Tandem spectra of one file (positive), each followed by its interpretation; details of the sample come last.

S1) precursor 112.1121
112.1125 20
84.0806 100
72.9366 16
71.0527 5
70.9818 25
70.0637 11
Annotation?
The ion is C7H14N+. Confidence 1.00. Eluted at 54 s.
Fragment ions: 84.0806 C5H10N+ (loss of C2H4); 112.1125 C7H14N+ (precursor)
Candidates for C7H14N [M]+, with the chance of each: 4-azoniaspiro[3.4]octane, C1CC[N+]2(C1)CCC2 (0.30); 1-ethyl-1-azoniabicyclo[3.1.0]hexane, CC[N+]12CCCC1C2 (0.05); something else (0.65)

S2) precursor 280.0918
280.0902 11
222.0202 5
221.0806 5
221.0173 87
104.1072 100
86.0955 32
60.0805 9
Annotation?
Best structure, with high confidence: Glycero-3-phosphocholine, C[N+](C)(C)CCOP(=O)([O-])OCC(O)CO (C8H20NO6P, [M+Na]+). Likely class: Glycerophospholipids. Confidence 0.98. Eluted at 61 s.
Fragment ions: 60.0805 C3H10N+ protonated trimethylamine; 86.0955 C5H12N+; 104.1072 C5H14NO+ choline; 221.0173 C5H11NaO6P+ from *CCOP(=O)([O-])OCC(O)CO; 280.0902 C8H20NNaO6P+ (precursor)
Candidates for C8H20NO6P [M+Na]+, with the chance of each: Glycero-3-phosphocholine, C[N+](C)(C)CCOP(=O)([O-])OCC(O)CO (0.98); something else (0.02)

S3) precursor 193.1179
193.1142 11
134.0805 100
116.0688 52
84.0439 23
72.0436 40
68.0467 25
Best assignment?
Likely formula C7H16N2O4 ([M+H]+, ion C7H17N2O4+). Likely class: Carboxylic acids and derivatives. Confidence 0.96. Eluted at 69 s.
Fragment ions: 72.0436 C3H6NO+; 84.0439 C4H6NO+; 134.0805 C5H12NO3+ (loss of C2H5NO)
Candidates for C7H16N2O4 [M+H]+, with the chance of each: NC(=O)CCNC(CO)(CO)CO (0.29); something else (0.71)

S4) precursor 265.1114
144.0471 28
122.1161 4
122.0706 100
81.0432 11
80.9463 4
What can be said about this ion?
The ion is C12H17N4OS+. Likely class: Diazines. Confidence 1.00. Eluted at 75 s.
Fragment ions: 122.0706 C6H8N3+; 144.0471 C6H10NOS+

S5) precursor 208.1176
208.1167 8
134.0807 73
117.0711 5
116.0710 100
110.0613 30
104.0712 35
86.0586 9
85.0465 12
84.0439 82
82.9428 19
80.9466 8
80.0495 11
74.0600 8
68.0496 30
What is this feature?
Likely formula C8H17NO5 ([M+H]+, ion C8H18NO5+). Confidence 0.93. Eluted at 77 s.
Fragment ions: 68.0496 C4H6N+; 74.0600 C3H8NO+; 80.0495 C5H6N+; 84.0439 C4H6NO+; 104.0712 C4H10NO2+; 116.0710 C5H10NO2+ (loss of C3H8O3); 134.0807 C5H12NO3+ (loss of C3H6O2); 208.1167 C8H18NO5+ (precursor)
Candidates for C8H17NO5 [M+H]+, with the chance of each: COC(=O)CCNC(CO)(CO)CO (0.36); something else (0.64)

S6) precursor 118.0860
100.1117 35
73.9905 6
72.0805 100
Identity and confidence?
The ion is C5H12NO2+. Likely class: Carboxylic acids and derivatives. Confidence 1.00. Eluted at 86 s.
Fragment ions: 72.0805 C4H10N+ (loss of CH2O2)

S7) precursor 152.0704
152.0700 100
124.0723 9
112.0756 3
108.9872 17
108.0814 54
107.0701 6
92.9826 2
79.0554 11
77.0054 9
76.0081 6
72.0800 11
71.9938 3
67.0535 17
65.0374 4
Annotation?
Likely formula C8H9NO2 ([M+H]+, ion C8H10NO2+). Confidence 0.93. Eluted at 91 s.
Fragment ions: 67.0535 C5H7+ (loss of C3H3NO2); 108.0814 C7H10N+ (loss of CO2); 152.0700 C8H10NO2+ (precursor)
Candidates for C8H9NO2 [M+H]+, with the chance of each: 4-(Methylamino)benzoic acid, CNc1ccc(C(=O)O)cc1 (0.29); something else (0.71)

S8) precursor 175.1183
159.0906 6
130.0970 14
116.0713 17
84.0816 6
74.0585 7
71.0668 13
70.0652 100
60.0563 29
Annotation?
Neutral formula C6H14N4O2 ([M+H]+); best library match Arginine, SMILES C(CNC(=N)N)CC(N)C(=O)O. Compound class: Carboxylic acids and derivatives. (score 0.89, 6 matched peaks). Eluted at 97 s.
Fragment ions: 70.0652 C4H8N+; 116.0713 C5H10NO2+ from *CCCC(N)C(=O)O; 130.0970 C5H12N3O+ (loss of CH3NO)

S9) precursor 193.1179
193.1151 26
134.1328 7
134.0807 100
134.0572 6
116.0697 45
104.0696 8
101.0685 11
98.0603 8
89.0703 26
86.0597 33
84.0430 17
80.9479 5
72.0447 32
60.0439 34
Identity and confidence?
Likely formula C7H16N2O4 ([M+H]+, ion C7H17N2O4+). Likely class: Carboxylic acids and derivatives. Confidence 0.97. Eluted at 99 s.
Fragment ions: 60.0439 C2H6NO+; 72.0447 C3H6NO+; 86.0597 C4H8NO+; 89.0703 C3H9N2O+; 98.0603 C5H8NO+ (loss of C2H9NO3); 104.0696 C4H10NO2+ (loss of C3H7NO2); 116.0697 C5H10NO2+ (loss of C2H7NO2); 134.0807 C5H12NO3+ (loss of C2H5NO)
Candidates for C7H16N2O4 [M+H]+, with the chance of each: NC(=O)CCNC(CO)(CO)CO (0.30); something else (0.70)

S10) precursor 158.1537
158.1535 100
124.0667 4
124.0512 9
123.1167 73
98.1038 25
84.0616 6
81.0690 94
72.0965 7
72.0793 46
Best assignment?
The ion is C9H20NO+. Confidence 0.97. Eluted at 99 s.
Fragment ions: 81.0690 C6H9+ (loss of C3H11NO); 123.1167 C9H15+ (loss of H2O + NH3); 158.1535 C9H20NO+ (precursor)

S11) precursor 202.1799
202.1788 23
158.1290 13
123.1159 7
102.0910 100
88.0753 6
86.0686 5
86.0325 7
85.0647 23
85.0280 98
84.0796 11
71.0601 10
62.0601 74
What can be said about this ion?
Level 3: C11H23NO2 | [M+H]+ | 4-Hydroxy-1-(2-hydroxyethyl)-2,2,6,6-tetramethylpiperidine or isomer | CC1(C)CC(O)CC(C)(C)N1CCO. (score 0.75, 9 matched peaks). Eluted at 102 s.
Fragment ions: 62.0601 C2H8NO+; 85.0647 C5H9O+; 88.0753 C4H10NO+; 102.0910 C5H12NO+; 123.1159 C9H15+ (loss of C2H9NO2); 202.1788 C11H24NO2+ (precursor)

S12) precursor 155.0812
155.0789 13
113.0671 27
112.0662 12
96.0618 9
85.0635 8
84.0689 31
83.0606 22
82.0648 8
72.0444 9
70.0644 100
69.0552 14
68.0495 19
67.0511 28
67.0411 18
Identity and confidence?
Likely formula C7H10N2O2 ([M+H]+, ion C7H11N2O2+). Confidence 0.91. Eluted at 107 s.
Fragment ions: 68.0495 C4H6N+ (loss of C3H5NO2); 70.0644 C4H8N+ (loss of C3H3NO2); 72.0444 C3H6NO+ (loss of C4H5NO); 82.0648 C5H8N+ (loss of C2H3NO2); 83.0606 C4H7N2+ (loss of C3H4O2)
Candidates for C7H10N2O2 [M+H]+, with the chance of each: Cyclo-prolylglycine, O=C1NCC(=O)N2CCCC12 (0.16); something else (0.84)

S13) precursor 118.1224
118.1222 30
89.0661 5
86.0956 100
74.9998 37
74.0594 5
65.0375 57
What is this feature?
Likely formula C6H15NO ([M+H]+, ion C6H16NO+). Confidence 0.95. Eluted at 111 s.
Fragment ions: 74.0594 C3H8NO+ (loss of C3H8); 86.0956 C5H12N+ (loss of CH4O); 118.1222 C6H16NO+ (precursor)

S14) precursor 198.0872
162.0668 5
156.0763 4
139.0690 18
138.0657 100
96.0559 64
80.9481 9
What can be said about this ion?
Likely formula C8H11N3O3 ([M+H]+, ion C8H12N3O3+). Confidence 0.98. Eluted at 121 s.
Fragment ions: 96.0559 C4H6N3+; 138.0657 C6H8N3O+ (loss of C2H4O2); 156.0763 C6H10N3O2+ (loss of C2H2O); 162.0668 C8H8N3O+ (loss of 2 H2O)
Candidates for C8H11N3O3 [M+H]+, with the chance of each: 3-(2-acetamido-1H-imidazol-5-yl)propanoic acid, CC(=O)Nc1ncc(CCC(=O)O)[nH]1 (0.19); CC(=O)Nc1nc[nH]c1CCC(=O)O (in silico) (0.03); something else (0.78)

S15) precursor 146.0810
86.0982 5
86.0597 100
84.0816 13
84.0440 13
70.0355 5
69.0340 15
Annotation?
Likely formula C6H11NO3 ([M+H]+, ion C6H12NO3+). Confidence 0.95. Eluted at 140 s.
Fragment ions: 69.0340 C4H5O+ (loss of C2H7NO2); 84.0440 C4H6NO+ (loss of C2H6O2); 84.0816 C5H10N+ (loss of CH2O3); 86.0597 C4H8NO+ (loss of C2H4O2)
Candidates for C6H11NO3 [M+H]+, with the chance of each: 4-acetamidobutanoate, CC(=O)NCCCC(=O)O (0.37); something else (0.63)

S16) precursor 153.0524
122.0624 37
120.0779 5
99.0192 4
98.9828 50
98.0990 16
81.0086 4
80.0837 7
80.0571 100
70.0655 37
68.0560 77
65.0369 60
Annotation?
Unassigned. Eluted at 143 s.

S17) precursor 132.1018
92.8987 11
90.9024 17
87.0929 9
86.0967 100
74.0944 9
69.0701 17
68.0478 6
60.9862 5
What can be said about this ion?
Likely formula C6H13NO2 ([M+H]+, ion C6H14NO2+). Likely class: Carboxylic acids and derivatives. Confidence 0.99. Eluted at 148 s.
Fragment ions: 69.0701 C5H9+ (loss of CH5NO2); 86.0967 C5H12N+ (loss of CH2O2)
Candidates for C6H13NO2 [M+H]+, with the chance of each: Leucine, CC(C)CC(N)C(=O)O (0.34); Isoleucine, CCC(C)C(N)C(=O)O (0.11); Norleucine, CCCCC(N)C(=O)O (0.07); something else (0.48)

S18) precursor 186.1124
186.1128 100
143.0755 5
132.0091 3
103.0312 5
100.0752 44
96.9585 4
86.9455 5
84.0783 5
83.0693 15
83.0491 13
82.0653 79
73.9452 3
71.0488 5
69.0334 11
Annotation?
Likely formula C9H15NO3 ([M+H]+, ion C9H16NO3+). Confidence 0.90. Eluted at 208 s.
Fragment ions: 69.0334 C4H5O+; 71.0488 C4H7O+; 82.0653 C5H8N+; 83.0491 C5H7O+; 100.0752 C5H10NO+ (loss of C4H6O2); 186.1128 C9H16NO3+ (precursor)

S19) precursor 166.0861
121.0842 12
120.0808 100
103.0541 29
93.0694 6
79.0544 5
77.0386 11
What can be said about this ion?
Phenylalanine, C9H11NO2, [M+H]+, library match (level 2). SMILES C(c1ccccc1)C(N)C(=O)O Isomers are not excluded. Class: Carboxylic acids and derivatives. Eluted at 213 s.
Fragment ions: 77.0386 C6H5+ phenyl; 79.0544 C6H7+ from *c1ccccc1; 93.0694 C7H9+ from *Cc1ccccc1; 103.0541 C8H7+ (loss of CH5NO2); 120.0808 C8H10N+ phenylalanine immonium

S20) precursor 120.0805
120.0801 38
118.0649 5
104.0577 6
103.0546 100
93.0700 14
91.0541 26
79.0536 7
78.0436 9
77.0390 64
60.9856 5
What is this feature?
The ion is C8H10N+. May be an in-source fragment. Confidence 1.00. Co-elutes with S19, which gives this ion as a fragment: possibly formed in the source. Eluted at 214 s.
Fragment ions: 77.0390 C6H5+ (loss of C2H5N); 79.0536 C6H7+ (loss of C2H3N); 91.0541 C7H7+ (loss of CH3N); 93.0700 C7H9+ (loss of HCN); 103.0546 C8H7+ (loss of NH3); 120.0801 C8H10N+ (precursor)

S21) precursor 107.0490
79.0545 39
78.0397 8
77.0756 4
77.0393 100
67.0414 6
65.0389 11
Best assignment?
The ion is C7H7O+. Confidence 1.00. Eluted at 220 s.
Fragment ions: 65.0389 C5H5+ (loss of C2H2O); 77.0393 C6H5+ (loss of CH2O); 79.0545 C6H7+ (loss of CO)

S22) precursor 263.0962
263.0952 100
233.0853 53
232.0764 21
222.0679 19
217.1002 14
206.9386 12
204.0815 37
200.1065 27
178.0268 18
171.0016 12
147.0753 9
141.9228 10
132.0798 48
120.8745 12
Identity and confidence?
The ion is C12H15N4OS+. Likely class: Diazines. Confidence 0.93. Eluted at 260 s.
Fragment ions: 132.0798 C9H10N+; 200.1065 C11H12N4+•; 232.0764 C11H12N4S+•; 233.0853 C11H13N4S+ (loss of CH2O); 263.0952 C12H15N4OS+ (precursor)

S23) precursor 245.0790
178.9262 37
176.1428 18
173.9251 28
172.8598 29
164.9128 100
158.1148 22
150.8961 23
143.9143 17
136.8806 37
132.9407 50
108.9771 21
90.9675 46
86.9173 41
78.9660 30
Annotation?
Unassigned. Eluted at 369 s.

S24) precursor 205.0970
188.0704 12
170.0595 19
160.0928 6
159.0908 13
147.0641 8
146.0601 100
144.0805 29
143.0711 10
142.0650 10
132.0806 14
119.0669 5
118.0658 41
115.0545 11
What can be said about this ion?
Neutral formula C11H12N2O2 ([M+H]+); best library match Tryptophan, SMILES NC(Cc1c[nH]c2ccccc12)C(=O)O. Class: Organoheterocyclic compounds / Indoles and derivatives. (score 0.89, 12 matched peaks). Eluted at 442 s.
Fragment ions: 115.0545 C9H7+ (loss of C2H6N2O2); 118.0658 C8H8N+ from *c1c[nH]c2ccccc12; 132.0806 C9H10N+ from *Cc1c[nH]c2ccccc12; 142.0650 C10H8N+ (loss of CH5NO2); 144.0805 C10H10N+ (loss of CH3NO2); 146.0601 C9H8NO+ (loss of C2H5NO); 159.0908 C10H11N2+ tryptophan immonium; 170.0595 C11H8NO+ (loss of H2O + NH3); 188.0704 C11H10NO2+ (loss of NH3)

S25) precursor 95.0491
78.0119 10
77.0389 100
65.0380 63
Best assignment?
Likely formula C6H6O ([M+H]+, ion C6H7O+). Confidence 0.98. Eluted at 482 s.
Fragment ions: 65.0380 C5H5+ (loss of CH2O); 77.0389 C6H5+ (loss of H2O)
Candidates for C6H6O [M+H]+, with the chance of each: Phenol, Oc1ccccc1 (0.43); Oxepine, C1=CC=COC=C1 (0.09); something else (0.48)

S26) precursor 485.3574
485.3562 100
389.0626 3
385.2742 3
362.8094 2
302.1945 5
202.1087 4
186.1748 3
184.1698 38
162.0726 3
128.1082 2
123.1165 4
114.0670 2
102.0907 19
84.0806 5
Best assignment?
Likely formula C26H48N2O6 ([M+H]+, ion C26H49N2O6+). Confidence 0.94. Eluted at 486 s.
Fragment ions: 84.0806 C5H10N+; 102.0907 C5H12NO+; 123.1165 C9H15+; 184.1698 C11H22NO+; 302.1945 C15H28NO5+; 385.2742 C25H37O3+; 485.3562 C26H49N2O6+ (precursor)
Candidates for C26H48N2O6 [M+H]+, with the chance of each: CC1(C)CC(OC(=O)CCC(=O)OC2CC(C)(C)N(CCO)C(C)(C)C2)CC(C)(C)N1CCO (0.49); CCON1C(C)(C)CC(OC(=O)CCC(=O)OC2CC(C)(C)N(OCC)C(C)(C)C2)CC1(C)C (0.05); something else (0.46)

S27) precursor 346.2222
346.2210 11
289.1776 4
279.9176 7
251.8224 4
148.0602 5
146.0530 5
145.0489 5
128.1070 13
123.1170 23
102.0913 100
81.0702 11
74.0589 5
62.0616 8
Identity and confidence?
Likely formula C17H31NO6 ([M+H]+, ion C17H32NO6+). Confidence 0.95. Eluted at 502 s.
Fragment ions: 81.0702 C6H9+; 102.0913 C5H12NO+; 123.1170 C9H15+; 128.1070 C7H14NO+; 145.0489 C6H9O4+; 148.0602 C5H10NO4+; 346.2210 C17H32NO6+ (precursor)
Candidates for C17H31NO6 [M+H]+, with the chance of each: CC1(C)CC(OC(=O)CCC(=O)OCCO)CC(C)(C)N1CCO (in silico) (0.16); CC1(C)CC(OCCOC(=O)CCC(=O)O)CC(C)(C)N1CCO (in silico) (0.05); something else (0.79)

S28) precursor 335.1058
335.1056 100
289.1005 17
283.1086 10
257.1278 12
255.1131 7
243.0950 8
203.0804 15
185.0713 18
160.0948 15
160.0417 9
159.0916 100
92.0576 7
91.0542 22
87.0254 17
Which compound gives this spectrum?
Likely formula C16H18N2O4S ([M+H]+, ion C16H19N2O4S+). Confidence 0.92. Eluted at 507 s.
Fragment ions: 87.0254 C4H7S+; 91.0542 C7H7+; 159.0916 C10H11N2+; 160.0417 C6H10NO2S+; 185.0713 C11H9N2O+; 203.0804 C11H11N2O2+; 243.0950 C14H15N2S+ (loss of C2H4O4); 255.1131 C15H15N2O2+ (loss of CH4O2S); 257.1278 C15H17N2O2+ (loss of CH2O2S); 283.1086 C16H15N2O3+ (loss of H4OS); 289.1005 C15H17N2O2S+ (loss of CH2O2); 335.1056 C16H19N2O4S+ (precursor)
Candidates for C16H18N2O4S [M+H]+, with the chance of each: benzylpenillic acid, CC1(C)SC2C(C(=O)O)N=C(Cc3ccccc3)N2C1C(=O)O (0.19); benzylpenicillenic acid, CC(C)(S)C(NC=C1N=C(Cc2ccccc2)OC1=O)C(=O)O (0.16); Penicillin G, CC1(C)SC2C(NC(=O)Cc3ccccc3)C(=O)N2C1C(=O)O (0.10); something else (0.55)

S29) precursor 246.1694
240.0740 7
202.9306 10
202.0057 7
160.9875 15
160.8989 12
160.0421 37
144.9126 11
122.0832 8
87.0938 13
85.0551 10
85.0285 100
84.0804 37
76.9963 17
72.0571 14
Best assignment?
The ion is C12H24NO4+. Confidence 0.97. Eluted at 565 s.
Fragment ions: 84.0804 C5H10N+; 85.0285 C4H5O2+

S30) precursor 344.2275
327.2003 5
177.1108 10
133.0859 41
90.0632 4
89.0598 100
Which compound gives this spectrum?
Best structure, with high confidence: heptaethylene glycol, OCCOCCOCCOCCOCCOCCOCCO (C14H30O8, [M+NH4]+). Likely class: Organooxygen compounds. Confidence 0.95. Eluted at 592 s.
Fragment ions: 89.0598 C4H9O2+ from *CCOCCO; 133.0859 C6H13O3+ from *CCOCCOCCO; 327.2003 C14H31O8+ (loss of NH3)
Candidates for C14H30O8 [M+NH4]+, with the chance of each: heptaethylene glycol, OCCOCCOCCOCCOCCOCCOCCO (0.95); something else (0.05)

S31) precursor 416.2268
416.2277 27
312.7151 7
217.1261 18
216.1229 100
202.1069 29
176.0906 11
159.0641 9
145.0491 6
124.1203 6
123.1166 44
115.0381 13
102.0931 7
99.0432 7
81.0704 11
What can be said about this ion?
Likely formula C20H33NO8 ([M+H]+, ion C20H34NO8+). Confidence 0.95. Eluted at 619 s.
Fragment ions: 81.0704 C6H9+; 99.0432 C5H7O2+; 115.0381 C5H7O3+; 123.1166 C9H15+; 145.0491 C6H9O4+; 159.0641 C7H11O4+; 202.1069 C9H16NO4+; 216.1229 C10H18NO4+; 416.2277 C20H34NO8+ (precursor)
Candidates for C20H33NO8 [M+H]+, with the chance of each: COC(=O)CCC(=O)OCCN1C(C)(C)CC(OC(=O)CCC(=O)O)CC1(C)C (in silico) (0.17); something else (0.83)

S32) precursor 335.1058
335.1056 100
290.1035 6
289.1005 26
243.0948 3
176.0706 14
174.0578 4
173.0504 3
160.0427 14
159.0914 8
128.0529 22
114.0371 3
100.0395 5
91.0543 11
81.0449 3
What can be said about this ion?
Tentative: Penicillin G (C16H18N2O4S, [M+H]+), CC1(C)SC2C(NC(=O)Cc3ccccc3)C(=O)N2C1C(=O)O, or a close isomer. Compound class: Carboxylic acids and derivatives. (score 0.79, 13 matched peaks). Eluted at 632 s.
Fragment ions: 100.0395 C4H6NO2+; 128.0529 C6H10NS+; 159.0914 C10H11N2+; 160.0427 C6H10NO2S+; 174.0578 C7H12NO2S+; 176.0706 C10H10NO2+; 243.0948 C14H15N2S+ (loss of C2H4O4); 289.1005 C15H17N2O2S+ (loss of CH2O2); 335.1056 C16H19N2O4S+ (precursor)

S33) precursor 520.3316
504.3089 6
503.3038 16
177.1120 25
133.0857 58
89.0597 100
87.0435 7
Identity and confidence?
[M+NH4]+, C22H46O12, OCCOCCOCCOCCOCCOCCOCCOCCOCCOCCOCCO, undecaethylene glycol [level 2]. Belongs to Organic oxygen compounds / Organooxygen compounds. Eluted at 681 s.
Fragment ions: 87.0435 C4H7O2+; 89.0597 C4H9O2+ from *CCOCCO; 133.0857 C6H13O3+ from *CCOCCOCCO; 177.1120 C8H17O4+ from *CCOCCOCCOCCO; 503.3038 C22H47O12+ (loss of NH3)

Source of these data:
Sample origin: Homo sapiens
Acquired on: 6540 Q-TOF LC/MS
Time: 16 h
Treatment: IL-12/IL-18 plus anti-CD3/CD28
Material: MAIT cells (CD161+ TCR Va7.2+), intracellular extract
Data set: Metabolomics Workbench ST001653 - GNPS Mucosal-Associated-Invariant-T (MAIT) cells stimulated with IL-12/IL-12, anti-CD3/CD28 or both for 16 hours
